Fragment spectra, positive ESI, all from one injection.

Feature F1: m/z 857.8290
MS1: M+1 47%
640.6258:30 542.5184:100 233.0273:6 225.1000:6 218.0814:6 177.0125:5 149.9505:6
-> Unassigned. Observed at 14.9 min. Energy setting: 22.5.

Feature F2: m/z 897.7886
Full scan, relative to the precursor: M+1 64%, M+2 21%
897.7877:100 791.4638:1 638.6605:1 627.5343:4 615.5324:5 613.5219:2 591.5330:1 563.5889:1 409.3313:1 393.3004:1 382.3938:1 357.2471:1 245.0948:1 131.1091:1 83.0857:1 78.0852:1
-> Tentative composition C56H106NaO6+. Observed at 15.0 min. Energy setting: 22.5.
Peaks:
  897.7877 precursor
  627.5343 C39H72NaO4+
  409.3313 C25H45O4+
  393.3004 C24H41O4+
  83.0857 C6H11+

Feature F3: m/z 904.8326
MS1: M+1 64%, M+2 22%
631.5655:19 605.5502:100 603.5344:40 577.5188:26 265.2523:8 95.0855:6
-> Level 3: TG 54:2 | C57H106O6 | [M+NH4]+. Sum composition; the individual chains are not resolved. Observed at 14.9 min. Energy setting: 22.5.
Peaks:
  631.5655 C41H75O4+
  605.5502 C39H73O4+
  603.5344 C39H71O4+
  577.5188 C37H69O4+
  265.2523 C18H33O+
  95.0855 C7H11+

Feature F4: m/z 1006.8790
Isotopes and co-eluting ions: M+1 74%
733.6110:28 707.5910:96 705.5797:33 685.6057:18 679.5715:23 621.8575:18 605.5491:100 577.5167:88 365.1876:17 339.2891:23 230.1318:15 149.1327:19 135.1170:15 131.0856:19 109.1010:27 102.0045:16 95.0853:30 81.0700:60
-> Composition C65H116NO6+; not identified further. Likely class: Glycerolipids. Estimated probability 1.00. Observed at 14.9 min. Energy setting: 22.5.
Peaks:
  733.6110 C49H81O4+
  705.5797 C47H77O4+
  679.5715 C41H77NO6+•
  605.5491 C39H73O4+
  577.5167 C37H69O4+
  339.2891 C21H39O3+
  149.1327 C11H17+
  135.1170 C10H15+
  131.0856 C10H11+
  109.1010 C8H13+
  95.0853 C7H11+
  81.0700 C6H9+

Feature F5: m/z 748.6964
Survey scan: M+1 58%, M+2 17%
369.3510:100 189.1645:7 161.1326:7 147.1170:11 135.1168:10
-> [M+NH4]+ of CE 24:3, C51H86O2 (rule-based lipid annotation). Observed at 15.2 min. Energy setting: 22.5.
Peaks:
  369.3510 C27H45+
  189.1645 C14H21+
  161.1326 C12H17+
  147.1170 C11H15+
  135.1168 C10H15+

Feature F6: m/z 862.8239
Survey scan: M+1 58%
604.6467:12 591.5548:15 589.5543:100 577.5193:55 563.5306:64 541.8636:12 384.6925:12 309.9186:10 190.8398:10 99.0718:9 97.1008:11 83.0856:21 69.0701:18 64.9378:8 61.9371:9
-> Tentative composition C55H108NO5+. Observed at 15.1 min. Energy setting: 22.5.
Peaks:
  589.5543 C39H73O3+
  577.5193 C37H69O4+
  97.1008 C7H13+
  83.0856 C6H11+
  69.0701 C5H9+

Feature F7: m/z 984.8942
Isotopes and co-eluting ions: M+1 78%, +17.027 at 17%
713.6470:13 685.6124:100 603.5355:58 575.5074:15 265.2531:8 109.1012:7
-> triacylglycerol; TG 60:4; C63H114O6; [M+NH4]+. Sum composition; the individual chains are not resolved. Observed at 15.2 min. Energy setting: 22.5.
Peaks:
  713.6470 C47H85O4+
  685.6124 C45H81O4+
  603.5355 C39H71O4+
  265.2531 C18H33O+
  109.1012 C8H13+

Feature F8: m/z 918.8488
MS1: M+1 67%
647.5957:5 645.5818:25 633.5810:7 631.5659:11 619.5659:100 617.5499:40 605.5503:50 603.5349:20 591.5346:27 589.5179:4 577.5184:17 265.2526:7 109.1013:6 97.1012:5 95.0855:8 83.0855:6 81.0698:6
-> Lipid: TG 55:2 (C58H108O6, [M+NH4]+). Observed at 15.1 min. Energy setting: 22.5.
Peaks:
  647.5957 C42H79O4+
  645.5818 C42H77O4+
  633.5810 C41H77O4+
  631.5659 C41H75O4+
  619.5659 C40H75O4+
  617.5499 C40H73O4+
  605.5503 C39H73O4+
  603.5349 C39H71O4+
  591.5346 C38H71O4+
  589.5179 C38H69O4+
  577.5184 C37H69O4+
  265.2526 C18H33O+
  109.1013 C8H13+
  97.1012 C7H13+
  95.0855 C7H11+
  83.0855 C6H11+
  81.0698 C6H9+

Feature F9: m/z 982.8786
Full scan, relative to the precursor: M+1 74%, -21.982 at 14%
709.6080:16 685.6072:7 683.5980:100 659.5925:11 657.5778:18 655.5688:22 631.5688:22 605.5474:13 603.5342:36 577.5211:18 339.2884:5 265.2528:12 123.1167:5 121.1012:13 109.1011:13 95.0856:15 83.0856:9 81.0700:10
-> triacylglycerol; TG 60:5; C63H112O6; [M+NH4]+. Sum composition; the individual chains are not resolved. Observed at 15.0 min. Energy setting: 22.5.
Peaks:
  683.5980 C45H79O4+
  657.5778 C43H77O4+
  655.5688 C43H75O4+
  631.5688 C41H75O4+
  605.5474 C39H73O4+
  603.5342 C39H71O4+
  577.5211 C37H69O4+
  339.2884 C21H39O3+
  265.2528 C18H33O+
  123.1167 C9H15+
  121.1012 C9H13+
  109.1011 C8H13+
  95.0856 C7H11+
  83.0856 C6H11+
  81.0700 C6H9+

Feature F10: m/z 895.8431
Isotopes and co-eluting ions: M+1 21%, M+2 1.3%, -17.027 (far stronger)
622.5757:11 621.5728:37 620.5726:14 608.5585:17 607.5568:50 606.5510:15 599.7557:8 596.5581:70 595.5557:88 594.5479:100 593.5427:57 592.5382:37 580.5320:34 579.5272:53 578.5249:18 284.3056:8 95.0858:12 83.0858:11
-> Composition C55H111N2O6+; not identified further. Another ion of the same compound would help confirm this. Estimated probability 0.97. Observed at 15.0 min. Energy setting: 22.5.
Peaks:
  596.5581 C37H74NO4+
  594.5479 C37H72NO4+
  580.5320 C36H70NO4+
  95.0858 C7H11+
  83.0858 C6H11+

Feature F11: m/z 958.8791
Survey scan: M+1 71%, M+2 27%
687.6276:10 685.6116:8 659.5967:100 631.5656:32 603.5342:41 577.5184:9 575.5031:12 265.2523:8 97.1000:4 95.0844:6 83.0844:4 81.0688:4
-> [M+NH4]+ of TG 58:3, C61H112O6 (rule-based lipid annotation). Observed at 15.2 min. Energy setting: 22.5.
Peaks:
  687.6276 C45H83O4+
  685.6116 C45H81O4+
  659.5967 C43H79O4+
  631.5656 C41H75O4+
  603.5342 C39H71O4+
  577.5184 C37H69O4+
  575.5031 C37H67O4+
  265.2523 C18H33O+

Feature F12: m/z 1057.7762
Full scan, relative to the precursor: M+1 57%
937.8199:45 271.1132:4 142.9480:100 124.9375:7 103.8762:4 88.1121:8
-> No confident match or formula. Observed at 15.2 min. Energy setting: 22.5.

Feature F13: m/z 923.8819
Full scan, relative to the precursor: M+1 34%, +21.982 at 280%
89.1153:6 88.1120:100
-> No annotation. Observed at 14.9 min. Energy setting: 22.5.

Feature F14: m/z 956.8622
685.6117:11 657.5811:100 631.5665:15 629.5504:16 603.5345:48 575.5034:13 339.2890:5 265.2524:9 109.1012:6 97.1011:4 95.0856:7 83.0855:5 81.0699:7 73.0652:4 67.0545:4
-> Level 3: TG 58:4 | C61H110O6 | [M+NH4]+. Observed at 14.9 min. Energy setting: 22.5.
Peaks:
  685.6117 C45H81O4+
  657.5811 C43H77O4+
  631.5665 C41H75O4+
  629.5504 C41H73O4+
  603.5345 C39H71O4+
  575.5034 C37H67O4+
  339.2890 C21H39O3+
  265.2524 C18H33O+
  109.1012 C8H13+
  97.1011 C7H13+
  95.0856 C7H11+
  83.0855 C6H11+
  81.0699 C6H9+
  73.0652 C4H9O+
  67.0545 C5H7+

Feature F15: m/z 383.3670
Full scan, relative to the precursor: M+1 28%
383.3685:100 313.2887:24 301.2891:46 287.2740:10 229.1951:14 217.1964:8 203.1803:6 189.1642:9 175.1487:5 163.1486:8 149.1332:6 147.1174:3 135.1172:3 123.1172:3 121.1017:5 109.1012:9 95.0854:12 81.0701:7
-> Composition C28H47+; not identified further. Estimated probability 0.95. Observed at 14.9 min. Energy setting: 22.5.
Peaks:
  383.3685 precursor
  313.2887 C23H37+ (loss of C5H10)
  301.2891 C22H37+ (loss of C6H10)
  287.2740 C21H35+ (loss of C7H12)
  229.1951 C17H25+ (loss of C11H22)
  217.1964 C16H25+ (loss of C12H22)
  203.1803 C15H23+ (loss of C13H24)
  189.1642 C14H21+ (loss of C14H26)
  175.1487 C13H19+
  163.1486 C12H19+
  149.1332 C11H17+
  147.1174 C11H15+
  135.1172 C10H15+
  123.1172 C9H15+
  121.1017 C9H13+
  109.1012 C8H13+
  95.0854 C7H11+
  81.0701 C6H9+

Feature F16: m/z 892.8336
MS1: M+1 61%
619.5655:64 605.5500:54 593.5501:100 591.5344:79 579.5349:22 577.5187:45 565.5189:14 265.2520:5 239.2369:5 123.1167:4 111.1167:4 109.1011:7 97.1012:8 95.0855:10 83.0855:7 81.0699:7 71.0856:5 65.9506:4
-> [M+NH4]+ of TG 53:1, C56H106O6 (rule-based lipid annotation). Sum composition; the individual chains are not resolved. Observed at 15.0 min. Energy setting: 22.5.
Peaks:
  619.5655 C40H75O4+
  605.5500 C39H73O4+
  593.5501 C38H73O4+
  591.5344 C38H71O4+
  579.5349 C37H71O4+
  577.5187 C37H69O4+
  565.5189 C36H69O4+
  265.2520 C18H33O+
  239.2369 C16H31O+
  123.1167 C9H15+
  111.1167 C8H15+
  109.1011 C8H13+
  97.1012 C7H13+
  95.0855 C7H11+
  83.0855 C6H11+
  81.0699 C6H9+
  71.0856 C5H11+

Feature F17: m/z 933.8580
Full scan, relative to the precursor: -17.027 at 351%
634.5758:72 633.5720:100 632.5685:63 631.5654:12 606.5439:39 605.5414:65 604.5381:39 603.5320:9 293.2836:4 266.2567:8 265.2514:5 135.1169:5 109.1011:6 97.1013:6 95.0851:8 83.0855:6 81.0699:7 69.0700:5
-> Composition C58H113N2O6+; not identified further. Another ion of the same compound would help confirm this. Estimated probability 0.98. Observed at 14.9 min. Energy setting: 22.5.
Peaks:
  634.5758 C40H76NO4+
  633.5720 C40H75NO4+•
  606.5439 C38H72NO4+
  293.2836 C20H37O+
  265.2514 C18H33O+
  135.1169 C10H15+
  109.1011 C8H13+
  97.1013 C7H13+
  95.0851 C7H11+
  83.0855 C6H11+
  81.0699 C6H9+
  69.0700 C5H9+

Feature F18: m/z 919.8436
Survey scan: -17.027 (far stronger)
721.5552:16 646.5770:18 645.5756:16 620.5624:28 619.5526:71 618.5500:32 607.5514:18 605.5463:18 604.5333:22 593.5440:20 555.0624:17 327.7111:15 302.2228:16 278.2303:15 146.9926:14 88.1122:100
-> Composition C57H111N2O6+; not identified further. Another ion of the same compound would help confirm this. Estimated probability 0.93. Observed at 14.8 min. Energy setting: 22.5.
Peaks:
  646.5770 C41H76NO4+
  645.5756 C37H77N2O6+
  620.5624 C39H74NO4+
  619.5526 C39H73NO4+•
  605.5463 C34H73N2O6+
  604.5333 C38H70NO4+
  302.2228 C20H30O2+•
  146.9926 C4H3O6+
  88.1122 C5H14N+

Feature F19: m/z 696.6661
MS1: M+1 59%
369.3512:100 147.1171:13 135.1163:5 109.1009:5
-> CE 20:1, C47H82O2, [M+NH4]+; cholesteryl ester by its class-specific fragments. The chain is known only by its carbons and double bonds. Observed at 15.1 min. Energy setting: 22.5.
Peaks:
  369.3512 C27H45+
  147.1171 C11H15+
  135.1163 C10H15+
  109.1009 C8H13+

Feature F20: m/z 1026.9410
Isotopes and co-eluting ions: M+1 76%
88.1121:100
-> No confident match or formula. Observed at 15.0 min. Energy setting: 22.5.

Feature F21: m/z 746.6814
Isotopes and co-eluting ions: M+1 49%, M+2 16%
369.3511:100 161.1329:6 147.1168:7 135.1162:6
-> Lipid: CE 24:4 (C51H84O2, [M+NH4]+). Double-bond position and branching are not determined. Observed at 14.9 min. Energy setting: 22.5.
Peaks:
  369.3511 C27H45+
  161.1329 C12H17+
  147.1168 C11H15+
  135.1162 C10H15+

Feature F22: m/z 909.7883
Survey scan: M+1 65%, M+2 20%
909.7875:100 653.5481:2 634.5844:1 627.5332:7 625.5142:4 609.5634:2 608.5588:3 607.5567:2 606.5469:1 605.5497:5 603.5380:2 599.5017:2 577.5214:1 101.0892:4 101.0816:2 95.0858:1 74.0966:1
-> Likely formula C57H106O6 ([M+Na]+, ion C57H106NaO6+). Likely class: Glycerolipids. Estimated probability 0.90. Observed at 15.0 min. Energy setting: 22.5.
Peaks:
  909.7875 precursor
  653.5481 C41H74NaO4+
  625.5142 C39H70NaO4+
  609.5634 C42H73O2+
  603.5380 C39H71O4+
  577.5214 C37H69O4+
  95.0858 C7H11+

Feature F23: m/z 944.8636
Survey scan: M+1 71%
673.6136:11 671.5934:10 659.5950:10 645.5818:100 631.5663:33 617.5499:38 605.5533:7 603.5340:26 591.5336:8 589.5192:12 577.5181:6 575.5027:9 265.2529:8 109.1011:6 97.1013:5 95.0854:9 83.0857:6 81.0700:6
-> [M+NH4]+ of TG 57:3, C60H110O6 (rule-based lipid annotation). Observed at 15.1 min. Energy setting: 22.5.
Peaks:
  673.6136 C44H81O4+
  671.5934 C44H79O4+
  659.5950 C43H79O4+
  645.5818 C42H77O4+
  631.5663 C41H75O4+
  617.5499 C40H73O4+
  605.5533 C39H73O4+
  603.5340 C39H71O4+
  591.5336 C38H71O4+
  589.5192 C38H69O4+
  577.5181 C37H69O4+
  575.5027 C37H67O4+
  265.2529 C18H33O+
  109.1011 C8H13+
  97.1013 C7H13+
  95.0854 C7H11+
  83.0857 C6H11+
  81.0700 C6H9+

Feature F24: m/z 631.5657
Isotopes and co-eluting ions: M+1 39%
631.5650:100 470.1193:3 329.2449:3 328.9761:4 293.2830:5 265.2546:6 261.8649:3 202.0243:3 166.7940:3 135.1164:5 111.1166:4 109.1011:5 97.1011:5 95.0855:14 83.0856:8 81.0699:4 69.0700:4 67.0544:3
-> Likely formula C41H76O5 ([M+H-H2O]+, ion C41H75O4+). Estimated probability 0.90. Observed at 14.9 min. Energy setting: 22.5.
Peaks:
  631.5650 precursor
  293.2830 C20H37O+
  135.1164 C10H15+
  111.1166 C8H15+
  109.1011 C8H13+
  97.1011 C7H13+
  95.0855 C7H11+
  83.0856 C6H11+
  81.0699 C6H9+
  69.0700 C5H9+
  67.0544 C5H7+

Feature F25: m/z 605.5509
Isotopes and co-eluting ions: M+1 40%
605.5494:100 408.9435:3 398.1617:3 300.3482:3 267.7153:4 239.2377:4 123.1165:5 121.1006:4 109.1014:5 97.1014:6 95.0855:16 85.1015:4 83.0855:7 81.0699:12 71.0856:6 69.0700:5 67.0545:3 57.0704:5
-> Likely formula C39H74O5 ([M+H-H2O]+, ion C39H73O4+). Likely class: Glycerolipids. Estimated probability 0.97. Observed at 14.9 min. Energy setting: 22.5.
Peaks:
  605.5494 precursor
  239.2377 C16H31O+
  123.1165 C9H15+
  121.1006 C9H13+
  109.1014 C8H13+
  97.1014 C7H13+
  95.0855 C7H11+
  85.1015 C6H13+
  83.0855 C6H11+
  81.0699 C6H9+
  71.0856 C5H11+
  69.0700 C5H9+
  67.0545 C5H7+
  57.0704 C4H9+

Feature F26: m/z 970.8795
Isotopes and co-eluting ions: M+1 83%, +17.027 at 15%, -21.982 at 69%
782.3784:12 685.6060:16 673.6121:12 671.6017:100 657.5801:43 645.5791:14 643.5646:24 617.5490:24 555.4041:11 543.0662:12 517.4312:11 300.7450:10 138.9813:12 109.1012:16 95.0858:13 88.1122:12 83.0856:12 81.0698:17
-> Composition C62H116NO6+; not identified further. Likely class: Glycerolipids. Estimated probability 1.00. Observed at 15.1 min. Energy setting: 22.5.
Peaks:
  673.6121 C44H81O4+
  657.5801 C43H77O4+
  645.5791 C42H77O4+
  643.5646 C42H75O4+
  617.5490 C40H73O4+
  109.1012 C8H13+
  95.0858 C7H11+
  83.0856 C6H11+
  81.0698 C6H9+

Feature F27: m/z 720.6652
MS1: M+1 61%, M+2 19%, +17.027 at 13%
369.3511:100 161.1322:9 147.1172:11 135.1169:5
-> cholesteryl ester; CE 22:3; C49H82O2; [M+NH4]+. Observed at 14.8 min. Energy setting: 22.5.
Peaks:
  369.3511 C27H45+
  161.1322 C12H17+
  147.1172 C11H15+
  135.1169 C10H15+

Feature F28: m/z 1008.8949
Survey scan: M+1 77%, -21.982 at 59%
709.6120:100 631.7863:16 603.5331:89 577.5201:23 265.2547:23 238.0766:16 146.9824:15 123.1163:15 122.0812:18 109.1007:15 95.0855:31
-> Lipid: TG 62:6 (C65H114O6, [M+NH4]+). Observed at 15.0 min. Energy setting: 22.5.
Peaks:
  709.6120 C47H81O4+
  603.5331 C39H71O4+
  577.5201 C37H69O4+
  238.0766 C19H10+•
  123.1163 C9H15+
  122.0812 C4H12NO3+
  109.1007 C8H13+
  95.0855 C7H11+

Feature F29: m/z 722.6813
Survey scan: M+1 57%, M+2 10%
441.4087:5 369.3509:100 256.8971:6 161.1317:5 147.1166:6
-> Level 3: CE 22:2 | C49H84O2 | [M+NH4]+. Double-bond position and branching are not determined. Observed at 15.2 min. Energy setting: 22.5.
Peaks:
  441.4087 C31H53O+
  369.3509 C27H45+
  161.1317 C12H17+
  147.1166 C11H15+

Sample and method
Species: Homo sapiens
Instrument: Thermo Q Exactive Orbitrap
Treatment: untreated control
Time: 24 h
Material: HepG2 cells
Method: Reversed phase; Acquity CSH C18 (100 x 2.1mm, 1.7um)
Strain: HepG2
Sample: variable: Control
Title: Monophasic lipidomics extraction in cancer cell line
